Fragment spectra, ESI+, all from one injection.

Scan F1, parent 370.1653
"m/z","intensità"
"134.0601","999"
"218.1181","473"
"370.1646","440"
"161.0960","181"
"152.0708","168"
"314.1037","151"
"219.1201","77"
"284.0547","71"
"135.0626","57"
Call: Ion formula C21H24NO5+; adduct and structure open. Confidence 0.99. Elutes at 6.9 min.
Peak formulas, by exact mass: 134.0601: C8H8NO+; 152.0708: C8H10NO2+; 161.0960: C11H13O+; 218.1181: C13H16NO2+; 284.0547: C15H10NO5+ (loss of C6H14); 314.1037: C17H16NO5+ (loss of C4H8); 370.1646: C21H24NO5+ (precursor)

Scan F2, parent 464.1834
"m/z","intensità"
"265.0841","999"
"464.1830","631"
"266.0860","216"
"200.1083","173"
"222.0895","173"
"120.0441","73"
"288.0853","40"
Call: Unassigned. Elutes at 7.1 min.

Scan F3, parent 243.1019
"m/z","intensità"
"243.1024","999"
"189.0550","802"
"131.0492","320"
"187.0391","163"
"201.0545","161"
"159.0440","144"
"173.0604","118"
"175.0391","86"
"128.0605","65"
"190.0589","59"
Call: Ion formula C15H15O3+; adduct and structure open. Confidence 1.00. Elutes at 7.1 min.
Peak formulas, by exact mass: 131.0492: C9H7O+; 159.0440: C10H7O2+ (loss of C5H8O); 173.0604: C11H9O2+ (loss of C4H6O); 175.0391: C10H7O3+ (loss of C5H8); 187.0391: C11H7O3+ (loss of C4H8); 189.0550: C11H9O3+ (loss of C4H6); 201.0545: C12H9O3+ (loss of C3H6); 243.1024: C15H15O3+ (precursor)

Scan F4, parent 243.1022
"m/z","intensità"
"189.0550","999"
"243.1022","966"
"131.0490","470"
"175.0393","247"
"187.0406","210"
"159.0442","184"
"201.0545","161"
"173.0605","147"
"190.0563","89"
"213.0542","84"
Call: Ion formula C15H15O3+; adduct and structure open. Confidence 1.00. Elutes at 7.2 min.
Peak formulas, by exact mass: 131.0490: C9H7O+; 159.0442: C10H7O2+ (loss of C5H8O); 173.0605: C11H9O2+ (loss of C4H6O); 175.0393: C10H7O3+ (loss of C5H8); 189.0550: C11H9O3+ (loss of C4H6); 201.0545: C12H9O3+ (loss of C3H6); 213.0542: C13H9O3+ (loss of C2H6); 243.1022: C15H15O3+ (precursor)

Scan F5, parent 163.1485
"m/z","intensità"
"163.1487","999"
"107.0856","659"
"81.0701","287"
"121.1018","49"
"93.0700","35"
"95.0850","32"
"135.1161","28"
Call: Ion formula C12H19+; adduct and structure open. Confidence 1.00. Elutes at 7.4 min.
Peak formulas, by exact mass: 81.0701: C6H9+ (loss of C6H10); 93.0700: C7H9+ (loss of C5H10); 95.0850: C7H11+ (loss of C5H8); 107.0856: C8H11+ (loss of C4H8); 121.1018: C9H13+ (loss of C3H6); 135.1161: C10H15+ (loss of C2H4); 163.1487: C12H19+ (precursor)

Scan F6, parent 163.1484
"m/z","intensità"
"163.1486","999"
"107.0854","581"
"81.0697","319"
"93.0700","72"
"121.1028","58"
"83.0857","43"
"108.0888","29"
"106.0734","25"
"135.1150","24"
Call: Ion formula C12H19+; adduct and structure open. Confidence 1.00. Elutes at 7.4 min.
Peak formulas, by exact mass: 81.0697: C6H9+ (loss of C6H10); 83.0857: C6H11+ (loss of C6H8); 93.0700: C7H9+ (loss of C5H10); 107.0854: C8H11+ (loss of C4H8); 163.1486: C12H19+ (precursor)

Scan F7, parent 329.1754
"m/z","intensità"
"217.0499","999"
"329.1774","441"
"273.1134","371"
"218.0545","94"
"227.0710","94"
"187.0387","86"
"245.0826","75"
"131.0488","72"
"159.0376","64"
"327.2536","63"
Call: Likely formula C20H24O4 ([M+H]+, ion C20H25O4+). Confidence 0.91. Elutes at 7.4 min.
Peak formulas, by exact mass: 131.0488: C9H7O+; 187.0387: C11H7O3+; 217.0499: C12H9O4+; 227.0710: C14H11O3+; 329.1774: C20H25O4+ (precursor)

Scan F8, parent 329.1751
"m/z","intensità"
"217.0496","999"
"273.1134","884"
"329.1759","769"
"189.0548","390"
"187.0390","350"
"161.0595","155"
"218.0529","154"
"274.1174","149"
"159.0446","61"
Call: Likely formula C20H24O4 ([M+H]+, ion C20H25O4+). Confidence 0.96. Elutes at 7.5 min.
Peak formulas, by exact mass: 159.0446: C10H7O2+; 161.0595: C10H9O2+; 187.0390: C11H7O3+; 189.0548: C11H9O3+; 217.0496: C12H9O4+; 273.1134: C16H17O4+ (loss of C4H8); 329.1759: C20H25O4+ (precursor)

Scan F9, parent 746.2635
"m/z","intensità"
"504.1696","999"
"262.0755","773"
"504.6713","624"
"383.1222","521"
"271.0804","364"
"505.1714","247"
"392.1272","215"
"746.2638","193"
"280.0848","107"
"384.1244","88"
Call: No annotation. Elutes at 7.8 min.

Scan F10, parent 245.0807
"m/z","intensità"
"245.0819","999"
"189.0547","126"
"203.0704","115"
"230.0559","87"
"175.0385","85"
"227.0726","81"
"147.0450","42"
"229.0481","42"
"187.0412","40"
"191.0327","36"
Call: Ion formula C14H13O4+; adduct and structure open. Confidence 0.93. Elutes at 7.9 min.
Candidates for C14H12O4 [M+H]+, with the chance of each: Norbraylin, CC1(C)C=Cc2c(c(O)cc3ccc(=O)oc23)O1 (9%); 3'-Hydroxyxanthyletin, CC1(C)Oc2cc3oc(=O)ccc3cc2C=C1O (7%); Cedrecoumarin A, CC1(C)C=Cc2c(c(O)cc3oc(=O)ccc23)O1 (6%); none of these (78%)
Peak formulas, by exact mass: 147.0450: C9H7O2+ (loss of C5H6O2); 175.0385: C10H7O3+ (loss of C4H6O); 189.0547: C11H9O3+ (loss of C3H4O); 203.0704: C12H11O3+ (loss of C2H2O); 245.0819: C14H13O4+ (precursor)

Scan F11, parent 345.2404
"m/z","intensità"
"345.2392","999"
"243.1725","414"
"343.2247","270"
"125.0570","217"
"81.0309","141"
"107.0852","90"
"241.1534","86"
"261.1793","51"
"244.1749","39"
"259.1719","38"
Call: Ion formula C20H34NaO3+; adduct and structure open. Confidence 0.94. Elutes at 8.1 min.
Candidates for C20H34O3 [M+Na]+, with the chance of each: CC(C)CC(=O)OC1CC(C)(C)C2CCC3(C)CC12CCC3O (6%); CC(C)CC(=O)OC1CC2(C)OC(C)(C)C1CC1C(C)CCC12 (6%); CC1=CCC2(C)CCC(O)(C(C)C)C2C(OC(=O)CC(C)C)C1 (4%); none of these (84%)
Peak formulas, by exact mass: 81.0309: C3H6NaO+; 107.0852: C8H11+; 125.0570: C5H10NaO2+; 243.1725: C15H24NaO+; 345.2392: C20H34NaO3+ (precursor)

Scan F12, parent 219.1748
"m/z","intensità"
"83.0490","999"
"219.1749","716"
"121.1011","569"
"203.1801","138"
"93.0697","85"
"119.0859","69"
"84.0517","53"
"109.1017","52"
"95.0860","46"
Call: Ion formula C15H23O+; adduct and structure open. Confidence 1.00. Elutes at 8.1 min.
Peak formulas, by exact mass: 83.0490: C5H7O+; 93.0697: C7H9+; 95.0860: C7H11+; 109.1017: C8H13+; 119.0859: C9H11+; 121.1011: C9H13+ (loss of C6H10O); 219.1749: C15H23O+ (precursor)

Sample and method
Organism or sample type: Citrus sinensis
Instrument: maXis 4G
Preparation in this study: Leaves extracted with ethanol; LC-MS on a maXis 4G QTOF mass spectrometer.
Study design: Leaf tissue of sweet orange trees from orchards was profiled by untargeted metabolomics. Trees include huanglongbing (greening) affected trees and survivor trees with modest decline.
Material: leaf
Extract: ethanol
Method: maXis 4G LC-MS
Project: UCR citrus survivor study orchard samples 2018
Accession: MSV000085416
